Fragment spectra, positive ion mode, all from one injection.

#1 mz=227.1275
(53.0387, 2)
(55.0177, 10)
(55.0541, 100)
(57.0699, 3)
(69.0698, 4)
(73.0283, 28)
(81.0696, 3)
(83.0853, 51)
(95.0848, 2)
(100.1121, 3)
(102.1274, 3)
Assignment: C12H19O4+; most likely C12H18O4 as [M+H]+. No structure assigned. Confidence 0.98. tR 49.2 min.
Candidates for C12H18O4 [M+H]+, with the chance of each: 1,6-Bis(acryloyloxy)hexane, C=CC(=O)OCCCCCCOC(=O)C=C (0.48); (3-methyl-5-prop-2-enoyloxypentyl) prop-2-enoate, C=CC(=O)OCCC(C)CCOC(=O)C=C (0.07); 2-prop-2-enoyloxyhexyl prop-2-enoate, C=CC(=O)OCC(CCCC)OC(=O)C=C (0.04); 5-prop-2-enoyloxyhexyl prop-2-enoate, C=CC(=O)OCCCCC(C)OC(=O)C=C (0.04); none of these (0.37)
Peaks: 83.0853: C6H11+; 73.0283: C3H5O2+; 55.0541: C4H7+; 55.0177: C3H3O+

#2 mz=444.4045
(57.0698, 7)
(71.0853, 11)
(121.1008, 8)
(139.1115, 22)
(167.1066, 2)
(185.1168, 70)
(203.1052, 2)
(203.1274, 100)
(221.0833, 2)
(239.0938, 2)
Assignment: C26H54NO4+; most likely C26H50O4 as [M+NH4]+. No structure assigned. Likely class: Fatty Acyls. Confidence 0.96. tR 48.9 min.
Candidates for C26H50O4 [M+NH4]+, with the chance of each: bis (2ethylhexyl) sebacate, CCCCC(CC)COC(=O)CCCCCCCCC(=O)OCC(CC)CCCC (0.22); Dioctyl sebacate, CCCCCCCCOC(=O)CCCCCCCCC(=O)OCCCCCCCC (0.08); none of these (0.70)
Peaks: 203.1274: C10H19O4+; 185.1168: C10H17O3+; 139.1115: C9H15O+; 121.1008: C9H13+; 71.0853: C5H11+; 57.0698: C4H9+

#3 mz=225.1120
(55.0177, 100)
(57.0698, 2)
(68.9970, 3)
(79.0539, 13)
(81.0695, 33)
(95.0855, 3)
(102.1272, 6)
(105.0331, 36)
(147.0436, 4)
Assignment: Ion formula C12H17O4+; adduct and structure open. Confidence 0.99. tR 48.8 min.
Peaks: 105.0331: C7H5O+; 81.0695: C6H9+; 79.0539: C6H7+; 55.0177: C3H3O+

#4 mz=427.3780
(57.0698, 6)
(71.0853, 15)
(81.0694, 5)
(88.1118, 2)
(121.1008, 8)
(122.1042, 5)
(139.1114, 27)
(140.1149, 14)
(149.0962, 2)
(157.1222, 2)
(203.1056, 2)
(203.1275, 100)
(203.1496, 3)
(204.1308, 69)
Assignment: C26H51O4+; most likely C26H50O4 as [M+H]+. No structure assigned. Likely class: Fatty Acyls. Confidence 0.99. tR 48.9 min.
Candidates for C26H50O4 [M+H]+, with the chance of each: bis (2ethylhexyl) sebacate, CCCCC(CC)COC(=O)CCCCCCCCC(=O)OCC(CC)CCCC (0.30); Dioctyl sebacate, CCCCCCCCOC(=O)CCCCCCCCC(=O)OCCCCCCCC (0.18); bis(6-methylheptyl) decanedioate, CC(C)CCCCCOC(=O)CCCCCCCCC(=O)OCCCCCC(C)C (0.05); bis(2-ethylhexyl) 2-ethyloctanedioate, CCCCC(CC)COC(=O)CCCCCC(CC)C(=O)OCC(CC)CCCC (0.04); none of these (0.43)
Peaks: 203.1275: C10H19O4+; 139.1114: C9H15O+; 121.1008: C9H13+; 81.0694: C6H9+; 71.0853: C5H11+; 57.0698: C4H9+

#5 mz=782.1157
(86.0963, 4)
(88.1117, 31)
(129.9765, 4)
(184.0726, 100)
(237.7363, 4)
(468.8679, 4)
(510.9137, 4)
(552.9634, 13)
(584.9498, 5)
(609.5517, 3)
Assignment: No confident match or formula. tR 49.0 min.

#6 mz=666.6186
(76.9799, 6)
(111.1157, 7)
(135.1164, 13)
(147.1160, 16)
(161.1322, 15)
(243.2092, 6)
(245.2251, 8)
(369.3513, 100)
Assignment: Level 3: CE 18:2 | C45H76O2 | [M+NH4]+. tR 49.1 min.
Peaks: 369.3513: C27H45+; 245.2251: C18H29+; 243.2092: C18H27+; 161.1322: C12H17+; 147.1160: C11H15+; 135.1164: C10H15+; 111.1157: C8H15+

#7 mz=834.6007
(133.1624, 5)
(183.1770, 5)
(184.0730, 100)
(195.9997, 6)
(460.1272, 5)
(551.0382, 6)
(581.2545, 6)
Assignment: PC 40:6, C48H84NO8P, [M+H]+; phosphatidylcholine by its class-specific fragments. tR 49.1 min.
Peaks: 195.9997: C4H7NO6P+; 184.0730: C5H15NO4P+

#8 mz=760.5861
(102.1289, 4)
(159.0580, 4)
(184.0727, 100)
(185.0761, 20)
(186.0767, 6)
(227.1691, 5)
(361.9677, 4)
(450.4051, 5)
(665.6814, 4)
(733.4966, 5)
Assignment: phosphatidylcholine; PC 34:1; C42H82NO8P; [M+H]+. Only the total of carbons and double bonds is known. tR 49.0 min.
Peaks: 450.4051: C25H57NO3P+; 184.0727: C5H15NO4P+

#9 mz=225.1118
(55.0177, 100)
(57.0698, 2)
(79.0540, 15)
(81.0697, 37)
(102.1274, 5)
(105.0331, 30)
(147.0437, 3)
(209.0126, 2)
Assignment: C12H17O4+; most likely C12H16O4 as [M+H]+. No structure assigned. Confidence 0.93. tR 49.0 min.
Candidates for C12H16O4 [M+H]+, with the chance of each: (2-prop-2-enoyloxycyclohexyl) prop-2-enoate, C=CC(=O)OC1CCCCC1OC(=O)C=C (0.10); (4-prop-2-enoyloxycyclohexyl) prop-2-enoate, C=CC(=O)OC1CCC(OC(=O)C=C)CC1 (0.08); (3-prop-2-enoyloxycyclohexyl) prop-2-enoate, C=CC(=O)OC1CCCC(OC(=O)C=C)C1 (0.03); none of these (0.79)
Peaks: 105.0331: C7H5O+; 81.0697: C6H9+; 79.0540: C6H7+; 55.0177: C3H3O+

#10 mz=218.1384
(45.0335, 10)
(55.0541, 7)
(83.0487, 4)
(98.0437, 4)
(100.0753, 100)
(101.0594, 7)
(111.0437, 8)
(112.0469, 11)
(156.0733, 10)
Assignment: Ion formula C10H20NO4+; adduct and structure open. Confidence 1.00. tR 49.0 min.
Peaks: 111.0437: C6H7O2+; 101.0594: C5H9O2+; 100.0753: C5H10NO+; 83.0487: C5H7O+; 55.0541: C4H7+; 45.0335: C2H5O+

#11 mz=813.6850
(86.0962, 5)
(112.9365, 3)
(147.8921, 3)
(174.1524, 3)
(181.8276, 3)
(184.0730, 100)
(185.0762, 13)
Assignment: Lipid: SM 42:2;O2 (C47H93N2O6P, [M+H]+). Only the total of carbons and double bonds is known. tR 49.2 min.
Peaks: 184.0730: C5H15NO4P+; 86.0962: C5H12N+

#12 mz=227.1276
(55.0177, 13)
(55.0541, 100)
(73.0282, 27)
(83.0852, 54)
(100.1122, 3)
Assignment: C12H19O4+; most likely C12H18O4 as [M+H]+. No structure assigned. Confidence 0.99. tR 48.8 min.
Candidates for C12H18O4 [M+H]+, with the chance of each: 1,6-Bis(acryloyloxy)hexane, C=CC(=O)OCCCCCCOC(=O)C=C (0.49); (3-methyl-5-prop-2-enoyloxypentyl) prop-2-enoate, C=CC(=O)OCCC(C)CCOC(=O)C=C (0.07); 2-prop-2-enoyloxyhexyl prop-2-enoate, C=CC(=O)OCC(CCCC)OC(=O)C=C (0.04); 5-prop-2-enoyloxyhexyl prop-2-enoate, C=CC(=O)OCCCCC(C)OC(=O)C=C (0.04); none of these (0.36)
Peaks: 83.0852: C6H11+; 73.0282: C3H5O2+; 55.0541: C4H7+; 55.0177: C3H3O+

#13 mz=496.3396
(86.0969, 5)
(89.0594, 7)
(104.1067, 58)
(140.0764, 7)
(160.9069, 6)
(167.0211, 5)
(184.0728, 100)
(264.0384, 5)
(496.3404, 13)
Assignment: [M+H]+ of LPC 16:0, C24H50NO7P (rule-based lipid annotation). The spectrum gives chain length, not branching or attachment site. tR 48.9 min.
Peaks: 496.3404: C24H51NO7P+ precursor; 184.0728: C5H15NO4P+; 104.1067: C5H14NO+; 86.0969: C5H12N+

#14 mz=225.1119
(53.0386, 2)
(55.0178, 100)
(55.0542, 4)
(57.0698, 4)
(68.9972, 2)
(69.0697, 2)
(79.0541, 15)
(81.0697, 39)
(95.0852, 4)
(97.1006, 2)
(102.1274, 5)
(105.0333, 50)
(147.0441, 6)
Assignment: C12H17O4+; most likely C12H16O4 as [M+H]+. No structure assigned. Confidence 0.93. tR 49.2 min.
Candidates for C12H16O4 [M+H]+, with the chance of each: (2-prop-2-enoyloxycyclohexyl) prop-2-enoate, C=CC(=O)OC1CCCCC1OC(=O)C=C (0.10); (4-prop-2-enoyloxycyclohexyl) prop-2-enoate, C=CC(=O)OC1CCC(OC(=O)C=C)CC1 (0.08); (3-prop-2-enoyloxycyclohexyl) prop-2-enoate, C=CC(=O)OC1CCCC(OC(=O)C=C)C1 (0.03); none of these (0.79)
Peaks: 147.0441: C9H7O2+ (loss of C3H10O2); 105.0333: C7H5O+; 81.0697: C6H9+; 79.0541: C6H7+; 55.0178: C3H3O+

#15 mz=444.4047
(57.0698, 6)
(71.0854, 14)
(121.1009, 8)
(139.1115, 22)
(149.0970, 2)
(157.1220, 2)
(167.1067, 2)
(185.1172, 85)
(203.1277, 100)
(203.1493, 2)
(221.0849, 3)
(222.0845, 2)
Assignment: Ion formula C26H54NO4+; adduct and structure open. Confidence 1.00. tR 49.2 min.
Peaks: 203.1277: C10H19O4+; 185.1172: C10H17O3+; 139.1115: C9H15O+; 121.1009: C9H13+; 71.0854: C5H11+; 57.0698: C4H9+

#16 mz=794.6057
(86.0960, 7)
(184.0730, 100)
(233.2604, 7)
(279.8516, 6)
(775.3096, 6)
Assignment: [M+H]+ of PC O-38:5, C46H84NO7P (rule-based lipid annotation). tR 49.0 min.
Peaks: 184.0730: C5H15NO4P+; 86.0960: C5H12N+

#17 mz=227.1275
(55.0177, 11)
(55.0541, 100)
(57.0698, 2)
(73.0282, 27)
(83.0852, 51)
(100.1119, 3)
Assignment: C12H19O4+; most likely C12H18O4 as [M+H]+. No structure assigned. Confidence 0.99. tR 49.0 min.
Candidates for C12H18O4 [M+H]+, with the chance of each: 1,6-Bis(acryloyloxy)hexane, C=CC(=O)OCCCCCCOC(=O)C=C (0.49); (3-methyl-5-prop-2-enoyloxypentyl) prop-2-enoate, C=CC(=O)OCCC(C)CCOC(=O)C=C (0.07); 2-prop-2-enoyloxyhexyl prop-2-enoate, C=CC(=O)OCC(CCCC)OC(=O)C=C (0.04); 5-prop-2-enoyloxyhexyl prop-2-enoate, C=CC(=O)OCCCCC(C)OC(=O)C=C (0.04); none of these (0.36)
Peaks: 83.0852: C6H11+; 73.0282: C3H5O2+; 55.0541: C4H7+; 55.0177: C3H3O+

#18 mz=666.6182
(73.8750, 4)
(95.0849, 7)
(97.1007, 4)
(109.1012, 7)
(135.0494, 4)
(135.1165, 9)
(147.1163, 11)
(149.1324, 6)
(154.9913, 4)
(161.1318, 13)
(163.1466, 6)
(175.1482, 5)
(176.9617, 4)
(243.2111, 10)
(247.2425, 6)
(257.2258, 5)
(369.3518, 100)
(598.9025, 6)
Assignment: Fragments are those of a cholesteryl ester. Mass fits CE 18:2, C45H76O2, as [M+NH4]+. The chain is known only by its carbons and double bonds. tR 48.7 min.
Peaks: 369.3518: C27H45+; 257.2258: C19H29+; 243.2111: C18H27+; 175.1482: C13H19+; 161.1318: C12H17+; 149.1324: C11H17+; 147.1163: C11H15+; 135.1165: C10H15+; 109.1012: C8H13+; 97.1007: C7H13+; 95.0849: C7H11+

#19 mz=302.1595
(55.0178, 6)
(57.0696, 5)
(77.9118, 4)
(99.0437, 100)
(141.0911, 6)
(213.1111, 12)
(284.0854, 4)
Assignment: C14H24NO6+; most likely C14H20O6 as [M+NH4]+. No structure assigned. Confidence 0.96. tR 49.1 min.
Peaks: 213.1111: C11H17O4+ (loss of C3H7NO2); 141.0911: C8H13O2+; 99.0437: C5H7O2+; 57.0696: C4H9+; 55.0178: C3H3O+

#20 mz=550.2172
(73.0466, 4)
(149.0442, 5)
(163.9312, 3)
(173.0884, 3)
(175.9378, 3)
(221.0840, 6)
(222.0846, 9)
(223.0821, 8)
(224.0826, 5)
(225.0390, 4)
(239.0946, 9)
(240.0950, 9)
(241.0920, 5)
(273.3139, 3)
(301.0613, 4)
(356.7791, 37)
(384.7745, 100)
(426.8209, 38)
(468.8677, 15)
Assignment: Unassigned. tR 48.7 min.

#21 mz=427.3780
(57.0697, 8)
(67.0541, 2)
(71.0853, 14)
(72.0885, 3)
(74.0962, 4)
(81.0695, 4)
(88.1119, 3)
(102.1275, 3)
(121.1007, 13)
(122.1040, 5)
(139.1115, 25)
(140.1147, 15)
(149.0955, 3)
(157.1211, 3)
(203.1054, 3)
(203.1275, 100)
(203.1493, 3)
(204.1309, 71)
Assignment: C26H51O4+; most likely C26H50O4 as [M+H]+. No structure assigned. Likely class: Fatty Acyls. Confidence 0.99. tR 49.1 min.
Candidates for C26H50O4 [M+H]+, with the chance of each: bis (2ethylhexyl) sebacate, CCCCC(CC)COC(=O)CCCCCCCCC(=O)OCC(CC)CCCC (0.30); Dioctyl sebacate, CCCCCCCCOC(=O)CCCCCCCCC(=O)OCCCCCCCC (0.18); bis(6-methylheptyl) decanedioate, CC(C)CCCCCOC(=O)CCCCCCCCC(=O)OCCCCCC(C)C (0.05); bis(2-ethylhexyl) 2-ethyloctanedioate, CCCCC(CC)COC(=O)CCCCCC(CC)C(=O)OCC(CC)CCCC (0.04); none of these (0.43)
Peaks: 203.1275: C10H19O4+; 139.1115: C9H15O+; 121.1007: C9H13+; 81.0695: C6H9+; 71.0853: C5H11+; 57.0697: C4H9+

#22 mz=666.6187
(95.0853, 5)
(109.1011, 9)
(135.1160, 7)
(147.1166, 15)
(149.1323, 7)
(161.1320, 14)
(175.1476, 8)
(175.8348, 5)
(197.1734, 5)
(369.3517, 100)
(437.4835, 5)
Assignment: Level 3: CE 18:2 | C45H76O2 | [M+NH4]+. The chain is known only by its carbons and double bonds. tR 48.9 min.
Peaks: 369.3517: C27H45+; 175.1476: C13H19+; 161.1320: C12H17+; 149.1323: C11H17+; 147.1166: C11H15+; 135.1160: C10H15+; 109.1011: C8H13+; 95.0853: C7H11+

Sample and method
Organism: Homo sapiens
Instrument: Orbitrap Eclipse
Preparation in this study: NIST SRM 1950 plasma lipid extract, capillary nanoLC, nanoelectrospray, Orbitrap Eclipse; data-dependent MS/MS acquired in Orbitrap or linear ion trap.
Sample: material: plasma (NIST SRM 1950 reference material)
Dataset: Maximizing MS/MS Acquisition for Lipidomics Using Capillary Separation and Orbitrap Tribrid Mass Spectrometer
